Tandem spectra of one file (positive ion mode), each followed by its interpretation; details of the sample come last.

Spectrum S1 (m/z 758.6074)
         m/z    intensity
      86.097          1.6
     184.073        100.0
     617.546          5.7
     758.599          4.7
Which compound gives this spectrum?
Likely formula C43H84NO7P ([M+H]+, ion C43H85NO7P+). (p = 0.98).
Peak formulas, by exact mass: 758.599 precursor | 184.073 C5H15NO4P+

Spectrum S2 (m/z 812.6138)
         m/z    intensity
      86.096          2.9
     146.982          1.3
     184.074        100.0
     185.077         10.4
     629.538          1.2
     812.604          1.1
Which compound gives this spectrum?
Level 3: PC 38:3 | C46H86NO8P | [M+H]+.
Peak formulas, by exact mass: 184.074 C5H15NO4P+

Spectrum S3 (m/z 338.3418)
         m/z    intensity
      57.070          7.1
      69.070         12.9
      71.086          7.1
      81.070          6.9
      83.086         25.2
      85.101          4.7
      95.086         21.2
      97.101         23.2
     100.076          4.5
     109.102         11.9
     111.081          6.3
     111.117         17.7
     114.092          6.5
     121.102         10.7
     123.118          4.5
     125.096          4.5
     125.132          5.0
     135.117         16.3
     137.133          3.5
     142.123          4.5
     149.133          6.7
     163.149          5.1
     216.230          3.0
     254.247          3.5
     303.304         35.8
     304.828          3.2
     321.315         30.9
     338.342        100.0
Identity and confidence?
Likely formula C22H43NO ([M+H]+, ion C22H44NO+). Likely class: Fatty Acyls. (p = 0.97).
Peak formulas, by exact mass: 338.342 precursor | 321.315 C22H41O+ (loss of NH3) | 303.304 C22H39+ (loss of H2O + NH3) | 254.247 C16H32NO+ (loss of C6H12) | 163.149 C12H19+ | 149.133 C11H17+ | 142.123 C8H16NO+ | 137.133 C10H17+ | 135.117 C10H15+ | 125.132 C9H17+ | 125.096 C8H13O+ | 123.118 C9H15+ | 121.102 C9H13+ | 114.092 C6H12NO+ | 111.117 C8H15+ | 111.081 C7H11O+ | 109.102 C8H13+ | 100.076 C5H10NO+ | 97.101 C7H13+ | 95.086 C7H11+ | 85.101 C6H13+ | 83.086 C6H11+ | 81.070 C6H9+ | 71.086 C5H11+ | 69.070 C5H9+ | 57.070 C4H9+

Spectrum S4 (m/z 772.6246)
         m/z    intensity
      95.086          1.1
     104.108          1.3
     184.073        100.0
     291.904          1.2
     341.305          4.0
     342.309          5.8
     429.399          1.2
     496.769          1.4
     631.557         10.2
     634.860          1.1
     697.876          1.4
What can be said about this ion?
Level 3: PC O-36:2 | C44H86NO7P | [M+H]+.
Peak formulas, by exact mass: 184.073 C5H15NO4P+

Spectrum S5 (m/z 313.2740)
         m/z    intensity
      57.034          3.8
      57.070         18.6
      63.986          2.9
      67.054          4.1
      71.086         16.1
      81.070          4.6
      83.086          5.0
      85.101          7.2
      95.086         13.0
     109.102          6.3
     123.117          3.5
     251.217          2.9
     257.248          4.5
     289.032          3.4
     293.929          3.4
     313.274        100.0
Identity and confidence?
Ion formula C19H37O3+; adduct and structure open. Likely class: Glycerolipids. (p = 1.00).
Peak formulas, by exact mass: 313.274 precursor | 257.248 C16H33O2+ (loss of C3H4O) | 123.117 C9H15+ | 109.102 C8H13+ | 95.086 C7H11+ | 85.101 C6H13+ | 83.086 C6H11+ | 81.070 C6H9+ | 71.086 C5H11+ | 67.054 C5H7+ | 57.070 C4H9+ | 57.034 C3H5O+

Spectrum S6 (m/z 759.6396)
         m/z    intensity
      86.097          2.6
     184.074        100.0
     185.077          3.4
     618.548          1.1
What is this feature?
[M+H]+ of SM 38:1;O2, C43H87N2O6P. (p = 1.00).
Peak formulas, by exact mass: 184.074 C5H15NO4P+

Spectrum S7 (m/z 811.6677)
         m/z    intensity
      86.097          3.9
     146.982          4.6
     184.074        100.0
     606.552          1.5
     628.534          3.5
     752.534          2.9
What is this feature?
[M+H]+ of SM 42:3;O2, C47H91N2O6P. (p = 0.99).
Peak formulas, by exact mass: 184.074 C5H15NO4P+

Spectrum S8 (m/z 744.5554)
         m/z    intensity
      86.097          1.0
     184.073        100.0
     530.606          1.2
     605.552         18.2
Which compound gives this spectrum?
Likely formula C41H78NO8P ([M+H]+, ion C41H79NO8P+). (p = 0.95).
Peak formulas, by exact mass: 605.552 C39H73O4+ | 184.073 C5H15NO4P+

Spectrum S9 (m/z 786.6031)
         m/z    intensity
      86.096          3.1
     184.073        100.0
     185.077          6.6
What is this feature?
Ion formula C44H85NO8P+; adduct and structure open. (p = 1.00).
Peak formulas, by exact mass: 184.073 C5H15NO4P+

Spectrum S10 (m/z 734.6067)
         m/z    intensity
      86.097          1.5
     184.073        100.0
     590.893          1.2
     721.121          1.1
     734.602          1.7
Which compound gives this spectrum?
Likely formula C41H84NO7P ([M+H]+, ion C41H85NO7P+). (p = 0.98).
Peak formulas, by exact mass: 734.602 precursor | 184.073 C5H15NO4P+

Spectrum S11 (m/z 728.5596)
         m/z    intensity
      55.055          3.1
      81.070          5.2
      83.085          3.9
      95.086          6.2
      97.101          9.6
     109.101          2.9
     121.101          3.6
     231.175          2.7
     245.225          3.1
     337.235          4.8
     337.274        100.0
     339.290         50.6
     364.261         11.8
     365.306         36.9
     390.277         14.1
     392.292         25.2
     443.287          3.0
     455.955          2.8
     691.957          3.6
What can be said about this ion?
Ion formula C41H79NO7P+; adduct and structure open. (p = 0.99).
Peak formulas, by exact mass: 392.292 C20H43NO4P+ | 390.277 C20H41NO4P+ | 365.306 C23H41O3+ | 364.261 C18H39NO4P+ | 339.290 C21H39O3+ | 337.274 C21H37O3+ | 97.101 C7H13+ | 95.086 C7H11+ | 81.070 C6H9+

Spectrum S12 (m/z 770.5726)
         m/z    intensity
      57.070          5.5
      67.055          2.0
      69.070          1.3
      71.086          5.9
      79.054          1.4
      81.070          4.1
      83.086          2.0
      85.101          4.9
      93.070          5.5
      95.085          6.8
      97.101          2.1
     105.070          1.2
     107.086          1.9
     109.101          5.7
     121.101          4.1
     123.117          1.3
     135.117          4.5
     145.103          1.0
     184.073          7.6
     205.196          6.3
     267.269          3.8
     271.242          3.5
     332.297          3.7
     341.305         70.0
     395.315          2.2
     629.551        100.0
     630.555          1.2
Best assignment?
Ion formula C43H81NO8P+; adduct and structure open. (p = 1.00).
Peak formulas, by exact mass: 629.551 C41H73O4+ | 341.305 C21H41O3+ | 205.196 C15H25+ | 184.073 C5H15NO4P+ | 135.117 C10H15+ | 121.101 C9H13+ | 109.101 C8H13+ | 95.085 C7H11+ | 93.070 C7H9+ | 85.101 C6H13+ | 81.070 C6H9+ | 71.086 C5H11+ | 57.070 C4H9+

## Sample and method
Organism: Homo sapiens
MS platform: Thermo Q Exactive Orbitrap
Material: prostate cancer cells
Genotype: THEM6 knockout 1 (CRISPR)
Strain: 22Rv1
Extract: butanol-methanol 1:1
Sample: chromatography: Reversed phase; Acquity CSH C18 (100 x 2.1mm, 1.7um); condition: 22rv1_T6_KO1
Dataset: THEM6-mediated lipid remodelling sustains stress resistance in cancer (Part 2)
